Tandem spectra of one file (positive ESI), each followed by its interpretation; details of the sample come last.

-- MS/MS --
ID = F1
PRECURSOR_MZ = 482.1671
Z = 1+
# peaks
(55.018, 10%) C3H3O+
(106.029, 13%) C6H4NO+
(120.081, 9%) C8H10N+
(124.039, 25%) C6H6NO2+
(131.049, 9%) C9H7O+
(137.060, 46%) C8H9O2+
(147.044, 43%) C9H7O2+
(148.047, 9%)
(151.075, 19%) C9H11O2+
(179.070, 100%) C10H11O3+
(180.074, 29%)
(181.087, 49%)
(250.071, 10%) C12H12NO5+
(268.082, 18%) C12H14NO6+
-> Likely formula C22H27NO11 ([M+H]+, ion C22H28NO11+). Retention time: 1.3 min.
Ranked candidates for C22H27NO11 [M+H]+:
  COc1cc(C(O)C(O)CO)ccc1OC1OC(COC(=O)c2cccnc2)C(O)C(O)C1O (in silico): 21%
  not listed: 79%

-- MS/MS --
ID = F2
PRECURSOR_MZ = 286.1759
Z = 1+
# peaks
(70.065, 100%) C4H8N+
(72.081, 3%)
(86.097, 13%) C5H12N+
(116.071, 23%) C5H10NO2+
(127.087, 48%) C6H11N2O+
(128.071, 3%)
(132.102, 2%)
(142.122, 2%)
(143.118, 8%) C7H15N2O+
(155.082, 35%) C7H11N2O2+
(173.092, 3%)
(229.155, 9%) C11H21N2O3+
(286.176, 14%) C13H24N3O4+ (precursor)
-> Likely formula C13H23N3O4 ([M+H]+, ion C13H24N3O4+). Retention time: 1.4 min.
Ranked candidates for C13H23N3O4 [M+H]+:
  Gly-Pro-Ile, CCC(C)C(NC(=O)C1CCCN1C(=O)CN)C(=O)O: 16%
  Gly-Pro-Leu, CC(C)CC(NC(=O)C1CCCN1C(=O)CN)C(=O)O: 10%
  not listed: 74%

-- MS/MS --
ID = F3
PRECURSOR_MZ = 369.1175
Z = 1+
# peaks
(57.070, 7%) C4H9+
(70.065, 7%)
(83.049, 14%) C5H7O+
(85.065, 6%) C5H9O+
(110.071, 8%)
(145.029, 29%) C9H5O2+
(147.044, 5%) C9H7O2+
(151.039, 74%) C8H7O3+
(157.086, 5%) C8H13O3+
(159.102, 22%) C8H15O3+
(175.039, 17%) C10H7O3+
(177.055, 100%) C10H9O3+
(177.112, 6%)
(207.065, 33%) C11H11O4+
-> [M+H]+ of C17H20O9: 3-O-Feruloylquinic acid, COc1cc(C=CC(=O)OC2CC(O)(C(=O)O)CC(O)C2O)ccc1O, or an isomer much like it. Retention time: 1.6 min.
Ranked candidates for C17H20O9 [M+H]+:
  3-O-Feruloylquinic acid, COc1cc(C=CC(=O)OC2CC(O)(C(=O)O)CC(O)C2O)ccc1O: 48%
  4-Feruloylquinic acid, COc1cc(C=CC(=O)OC2C(O)CC(O)(C(=O)O)CC2O)ccc1O: 9%
  Methyl chlorogenate, COC(=O)C1(O)CC(O)C(O)C(OC(=O)C=Cc2ccc(O)c(O)c2)C1: 5%
  not listed: 38%

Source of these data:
Source given for the study: environmental samples
MS platform: Q Exactive
Preparation in this study: C18 reversed-phase UHPLC on a Thermo Q Exactive, positive-mode data-dependent LC-MS/MS.
Method: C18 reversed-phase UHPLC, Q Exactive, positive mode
Project: EMP 500 Metabolomics
Tags: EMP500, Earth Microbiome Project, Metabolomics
